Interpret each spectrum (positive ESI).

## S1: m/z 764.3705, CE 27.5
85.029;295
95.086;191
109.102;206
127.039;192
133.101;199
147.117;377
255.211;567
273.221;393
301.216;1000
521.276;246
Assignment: Likely formula C35H54O17 ([M+NH4]+, ion C35H58NO17+).
Annotated peaks: 85.029 C4H5O2+; 95.086 C7H11+; 109.102 C8H13+; 127.039 C6H7O3+; 133.101 C10H13+; 147.117 C11H15+; 255.211 C19H27+; 273.221 C19H29O+; 301.216 C20H29O2+; 521.276 C28H41O9+

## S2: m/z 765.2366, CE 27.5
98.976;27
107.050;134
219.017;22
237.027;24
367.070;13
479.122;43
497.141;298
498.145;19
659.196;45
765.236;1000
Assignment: Unassigned.

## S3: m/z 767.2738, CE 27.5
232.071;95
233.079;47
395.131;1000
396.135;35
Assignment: The ion is C34H48NaO18+.
Annotated peaks: 233.079 C11H14NaO4+; 395.131 C17H24NaO9+

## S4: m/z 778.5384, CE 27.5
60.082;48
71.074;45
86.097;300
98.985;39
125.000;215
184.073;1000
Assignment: phosphatidylcholine; PC 36:6; C44H76NO8P; [M+H]+.
Annotated peaks: 60.082 C3H10N+; 86.097 C5H12N+; 125.000 C2H6O4P+; 184.073 C5H15NO4P+

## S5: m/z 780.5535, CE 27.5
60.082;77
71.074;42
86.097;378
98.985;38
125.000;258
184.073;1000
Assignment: PC 36:5, C44H78NO8P, [M+H]+; phosphatidylcholine by its class-specific fragments.
Annotated peaks: 60.082 C3H10N+; 86.097 C5H12N+; 125.000 C2H6O4P+; 184.073 C5H15NO4P+

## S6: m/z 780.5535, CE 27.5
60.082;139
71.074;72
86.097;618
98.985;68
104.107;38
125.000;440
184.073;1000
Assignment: Lipid: PC 36:5 (C44H78NO8P, [M+H]+). Sum composition; the individual chains are not resolved.
Annotated peaks: 60.082 C3H10N+; 86.097 C5H12N+; 98.985 H4O4P+; 125.000 C2H6O4P+; 184.073 C5H15NO4P+

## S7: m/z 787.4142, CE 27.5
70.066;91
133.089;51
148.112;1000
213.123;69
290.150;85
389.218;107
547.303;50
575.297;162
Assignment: No annotation.

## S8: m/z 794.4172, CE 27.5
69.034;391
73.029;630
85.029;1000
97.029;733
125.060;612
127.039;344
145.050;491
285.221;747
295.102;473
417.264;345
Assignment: Likely formula C37H60O17 ([M+NH4]+, ion C37H64NO17+).
Annotated peaks: 69.034 C4H5O+; 73.029 C3H5O2+; 85.029 C4H5O2+; 97.029 C5H5O2+; 125.060 C7H9O2+; 127.039 C6H7O3+; 145.050 C6H9O4+; 285.221 C20H29O+; 295.102 C11H19O9+; 417.264 C25H37O5+

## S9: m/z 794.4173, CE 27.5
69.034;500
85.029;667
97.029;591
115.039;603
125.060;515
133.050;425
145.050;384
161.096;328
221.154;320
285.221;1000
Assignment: Likely formula C37H60O17 ([M+NH4]+, ion C37H64NO17+).
Annotated peaks: 69.034 C4H5O+; 85.029 C4H5O2+; 97.029 C5H5O2+; 115.039 C5H7O3+; 125.060 C7H9O2+; 133.050 C5H9O4+; 145.050 C6H9O4+; 161.096 C11H13O+; 221.154 C14H21O2+; 285.221 C20H29O+

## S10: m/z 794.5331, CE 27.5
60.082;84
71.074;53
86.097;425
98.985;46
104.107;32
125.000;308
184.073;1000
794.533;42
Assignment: Unassigned.

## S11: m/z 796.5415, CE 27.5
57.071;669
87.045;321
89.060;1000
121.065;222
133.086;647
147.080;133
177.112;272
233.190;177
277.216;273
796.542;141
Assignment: Likely formula C40H74O14 ([M+NH4]+, ion C40H78NO14+).
Structure candidates for C40H74O14 [M+NH4]+, most likely first: Triton X-100.13, CC(C)(C)CC(C)(C)c1ccc(OCCOCCOCCOCCOCCOCCOCCOCCOCCOCCOCCOCCOCCO)cc1: 48%; CCCCCCCCc1ccc(OCCOCCOCCOCCOCCOCCOCCOCCOCCOCCOCCOCCOCCO)cc1: 15%; something else: 37%
Annotated peaks: 57.071 C4H9+; 87.045 C4H7O2+; 89.060 C4H9O2+; 121.065 C8H9O+; 133.086 C6H13O3+; 147.080 C10H11O+; 177.112 C8H17O4+; 233.190 C16H25O+; 277.216 C18H29O2+; 796.542 precursor

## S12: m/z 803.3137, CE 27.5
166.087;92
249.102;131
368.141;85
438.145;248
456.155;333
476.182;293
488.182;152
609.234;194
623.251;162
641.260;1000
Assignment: Likely formula C41H46N4O13 ([M+H]+, ion C41H47N4O13+). Likely class: Tetrapyrroles and derivatives.
Annotated peaks: 166.087 C9H12NO2+; 249.102 C16H13N2O+; 368.141 C23H18N3O2+; 438.145 C26H20N3O4+; 456.155 C26H22N3O5+; 476.182 C26H26N3O6+; 488.182 C27H26N3O6+; 623.251 C35H35N4O7+

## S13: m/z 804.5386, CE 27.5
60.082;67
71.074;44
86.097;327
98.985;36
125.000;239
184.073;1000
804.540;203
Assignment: Unassigned.

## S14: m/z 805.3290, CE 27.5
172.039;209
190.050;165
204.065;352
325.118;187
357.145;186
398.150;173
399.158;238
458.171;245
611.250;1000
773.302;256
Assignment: Formula C41H48N4O13, ion [M+H]+. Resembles Ep-PxB-5 (C=CC1=C(C)C(=Cc2[nH]c(C3c4[nH]c(Cc5[nH]c(C=O)c(C)c5CCOC5OC(CO)C(O)C(O)C5O)c(C)c4C(=O)C3C(=O)OC)c(CCC(=O)O)c2C)NC1=O) but not peak for peak; possibly an isomer.
Annotated peaks: 190.050 C10H8NO3+; 204.065 C11H10NO3+; 357.145 C19H21N2O5+; 398.150 C24H20N3O3+; 399.158 C24H21N3O3+•; 458.171 C26H24N3O5+; 773.302 C40H45N4O12+ (loss of CH4O)

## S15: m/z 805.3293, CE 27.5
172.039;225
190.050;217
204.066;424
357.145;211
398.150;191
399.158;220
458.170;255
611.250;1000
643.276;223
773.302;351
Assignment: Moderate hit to Ep-PxB-5, OC1C(OCCc2c(Cc3[nH]c4c(c3C)C(=O)C(C(=O)OC)C4c3[nH]c(C=C4NC(=O)C(C=C)=C4C)c(C)c3CCC(=O)O)[nH]c(C=O)c2C)OC(CO)C(O)C1O; C41H48N4O13 as [M+H]+. The formula is firmer than the structure.
Annotated peaks: 190.050 C10H8NO3+; 204.066 C11H10NO3+; 357.145 C19H21N2O5+; 398.150 C24H20N3O3+; 399.158 C24H21N3O3+•; 458.170 C26H24N3O5+; 773.302 C40H45N4O12+ (loss of CH4O)

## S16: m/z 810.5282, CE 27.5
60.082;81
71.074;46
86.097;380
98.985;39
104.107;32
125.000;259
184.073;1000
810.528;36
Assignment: The ion is C44H77NO10P+.
Structure candidates, most likely first: CCCCCC=CCC1C=CC(=O)C1=CC1OC1CCCC(=O)OC(COC(=O)CCCCCCCCCCCCCCC)COP(=O)(O)OCC[N+](C)(C)C as [M]+: 9%; CCC=CCC=CC=CC(O)CCCCCCCC(=O)OCC(COP(=O)(O)OCC[N+](C)(C)C)OC(=O)CCCCCCCCc1oc(CCC)c(C)c1C as [M+H]+: 5%; CCC=CCC=CC=CC(O)CCCCCCCC(=O)OC(COC(=O)CCCCCCCCc1oc(CCC)c(C)c1C)COP(=O)(O)OCC[N+](C)(C)C as [M+H]+: 4%; CCC=CCC(O)C=CC=CCCCCCCCC(=O)OCC(COP(=O)(O)OCC[N+](C)(C)C)OC(=O)CCCCCCCCc1oc(CCC)c(C)c1C as [M+H]+: 3%; something else: 79%
Annotated peaks: 60.082 C3H10N+; 86.097 C5H12N+; 125.000 C2H6O4P+; 184.073 C5H15NO4P+; 810.528 precursor

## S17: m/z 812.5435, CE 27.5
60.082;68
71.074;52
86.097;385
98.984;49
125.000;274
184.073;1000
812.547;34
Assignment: The ion is C44H79NO10P+.
Annotated peaks: 60.082 C3H10N+; 86.097 C5H12N+; 98.984 H4O4P+; 125.000 C2H6O4P+; 184.073 C5H15NO4P+; 812.547 precursor

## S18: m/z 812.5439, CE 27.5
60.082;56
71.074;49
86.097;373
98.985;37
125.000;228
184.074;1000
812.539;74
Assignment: The ion is C44H79NO10P+. Likely class: Glycerophospholipids.
Annotated peaks: 60.082 C3H10N+; 86.097 C5H12N+; 125.000 C2H6O4P+; 184.074 C5H15NO4P+; 812.539 precursor

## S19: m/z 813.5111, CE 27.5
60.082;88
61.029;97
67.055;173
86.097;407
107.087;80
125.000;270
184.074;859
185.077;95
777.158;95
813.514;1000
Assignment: No confident match or formula.

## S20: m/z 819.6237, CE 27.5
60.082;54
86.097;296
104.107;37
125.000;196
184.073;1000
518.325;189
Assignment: Not annotated.

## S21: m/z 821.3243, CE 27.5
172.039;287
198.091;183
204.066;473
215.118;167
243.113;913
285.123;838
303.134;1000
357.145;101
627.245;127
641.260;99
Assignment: Likely formula C41H48N4O14 ([M+H]+, ion C41H49N4O14+).
Annotated peaks: 172.039 C10H6NO2+; 198.091 C13H12NO+; 204.066 C11H10NO3+; 215.118 C13H15N2O+; 243.113 C14H15N2O2+; 285.123 C16H17N2O3+; 303.134 C16H19N2O4+; 357.145 C19H21N2O5+

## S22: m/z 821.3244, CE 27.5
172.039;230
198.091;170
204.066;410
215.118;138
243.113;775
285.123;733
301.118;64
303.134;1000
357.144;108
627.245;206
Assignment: Likely formula C41H48N4O14 ([M+H]+, ion C41H49N4O14+).
Annotated peaks: 172.039 C10H6NO2+; 198.091 C13H12NO+; 204.066 C11H10NO3+; 215.118 C13H15N2O+; 243.113 C14H15N2O2+; 285.123 C16H17N2O3+; 301.118 C16H17N2O4+; 303.134 C16H19N2O4+; 357.144 C19H21N2O5+

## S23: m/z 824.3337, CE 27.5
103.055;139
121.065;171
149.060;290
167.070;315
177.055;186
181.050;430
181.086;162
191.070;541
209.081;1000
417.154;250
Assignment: Likely formula C39H50O18 ([M+NH4]+, ion C39H54NO18+).
Annotated peaks: 103.055 C8H7+; 121.065 C8H9O+; 149.060 C9H9O2+; 167.070 C9H11O3+; 177.055 C10H9O3+; 181.050 C9H9O4+; 181.086 C10H13O3+; 191.070 C11H11O3+; 209.081 C11H13O4+; 417.154 C22H25O8+

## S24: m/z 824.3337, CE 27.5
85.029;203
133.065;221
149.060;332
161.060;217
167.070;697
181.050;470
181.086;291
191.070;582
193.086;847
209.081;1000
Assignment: Likely formula C39H50O18 ([M+NH4]+, ion C39H54NO18+).
Annotated peaks: 85.029 C4H5O2+; 133.065 C9H9O+; 149.060 C9H9O2+; 161.060 C10H9O2+; 167.070 C9H11O3+; 181.050 C9H9O4+; 181.086 C10H13O3+; 191.070 C11H11O3+; 193.086 C11H13O3+; 209.081 C11H13O4+

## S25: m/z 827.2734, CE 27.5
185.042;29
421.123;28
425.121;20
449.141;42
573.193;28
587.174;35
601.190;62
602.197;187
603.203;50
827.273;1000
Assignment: Likely formula C39H48O18 ([M+Na]+, ion C39H48NaO18+).
Annotated peaks: 185.042 C6H10NaO5+; 421.123 C31H17O2+; 425.121 C21H22NaO8+; 449.141 C20H26NaO10+; 573.193 C27H34NaO12+; 587.174 C27H32NaO13+; 601.190 C28H34NaO13+; 602.197 C28H35NaO13+•; 827.273 precursor

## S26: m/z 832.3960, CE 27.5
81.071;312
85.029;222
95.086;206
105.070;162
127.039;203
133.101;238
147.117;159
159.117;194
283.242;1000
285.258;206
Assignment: Likely formula C39H58O18 ([M+NH4]+, ion C39H62NO18+). Likely class: Steroids and steroid derivatives.
Annotated peaks: 81.071 C6H9+; 85.029 C4H5O2+; 95.086 C7H11+; 105.070 C8H9+; 127.039 C6H7O3+; 133.101 C10H13+; 147.117 C11H15+; 159.117 C12H15+; 283.242 C21H31+; 285.258 C21H33+

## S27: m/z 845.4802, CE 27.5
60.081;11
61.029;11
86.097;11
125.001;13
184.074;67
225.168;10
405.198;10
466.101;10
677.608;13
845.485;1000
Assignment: Not annotated.

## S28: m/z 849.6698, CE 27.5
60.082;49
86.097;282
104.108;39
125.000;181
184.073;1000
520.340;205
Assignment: Unassigned.

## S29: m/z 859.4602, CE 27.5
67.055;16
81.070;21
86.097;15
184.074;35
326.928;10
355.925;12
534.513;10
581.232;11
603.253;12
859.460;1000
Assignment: No confident match or formula.

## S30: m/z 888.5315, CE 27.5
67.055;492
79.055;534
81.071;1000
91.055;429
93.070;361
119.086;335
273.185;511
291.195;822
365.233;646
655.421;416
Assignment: Likely formula C45H74O16 ([M+NH4]+, ion C45H78NO16+).
Annotated peaks: 67.055 C5H7+; 79.055 C6H7+; 81.071 C6H9+; 91.055 C7H7+; 93.070 C7H9+; 119.086 C9H11+; 273.185 C18H25O2+; 291.195 C18H27O3+; 365.233 C21H33O5+

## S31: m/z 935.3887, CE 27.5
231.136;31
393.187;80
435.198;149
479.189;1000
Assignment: The ion is C44H64NaO20+.
Annotated peaks: 479.189 C22H32NaO10+

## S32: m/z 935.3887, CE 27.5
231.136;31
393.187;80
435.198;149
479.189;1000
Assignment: The ion is C44H64NaO20+.
Annotated peaks: 479.189 C22H32NaO10+

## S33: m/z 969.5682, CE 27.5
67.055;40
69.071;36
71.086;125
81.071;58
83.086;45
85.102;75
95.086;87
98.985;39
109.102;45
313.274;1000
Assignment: The ion is C44H91O18P2+.
Annotated peaks: 67.055 C5H7+; 71.086 C5H11+; 81.071 C6H9+; 83.086 C6H11+; 85.102 C6H13+; 95.086 C7H11+; 109.102 C8H13+; 313.274 C19H37O3+

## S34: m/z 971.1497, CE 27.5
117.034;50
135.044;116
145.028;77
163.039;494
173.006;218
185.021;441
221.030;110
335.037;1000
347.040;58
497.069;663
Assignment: The ion is C44H36NaO24+.
Annotated peaks: 117.034 C8H5O+; 135.044 C8H7O2+; 145.028 C9H5O2+; 163.039 C9H7O3+; 173.006 C4H6NaO6+; 185.021 C9H6NaO3+; 221.030 C7H9O8+; 335.037 C13H12NaO9+; 347.040 C16H11O9+; 497.069 C22H18NaO12+

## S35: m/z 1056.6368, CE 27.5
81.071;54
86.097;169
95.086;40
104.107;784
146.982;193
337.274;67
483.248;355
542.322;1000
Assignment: Unassigned.

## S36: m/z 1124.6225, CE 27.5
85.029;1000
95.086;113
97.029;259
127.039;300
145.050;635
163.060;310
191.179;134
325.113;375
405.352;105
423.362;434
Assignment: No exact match. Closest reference: Mogroside IV, CC(CCC(OC1OC(CO)C(O)C(O)C1OC1OC(CO)C(O)C(O)C1O)C(C)(C)O)C1CCC2(C)C3CC=C4C(CCC(OC5OC(COC6OC(CO)C(O)C(O)C6O)C(O)C(O)C5O)C4(C)C)C3(C)C(O)CC12C ([M+NH4]+ 1142.6317), shifted by -18.0106 (-H2O). That gives C54H94NO23+. Treat the relationship as a lead only.
Annotated peaks: 85.029 C4H5O2+; 95.086 C7H11+; 97.029 C5H5O2+; 127.039 C6H7O3+; 145.050 C6H9O4+; 163.060 C6H11O5+; 191.179 C14H23+; 325.113 C12H21O10+; 405.352 C30H45+; 423.362 C30H47O+

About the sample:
Source given for the study: Sagittaria trifolia
Acquired on: Q Exactive
Title: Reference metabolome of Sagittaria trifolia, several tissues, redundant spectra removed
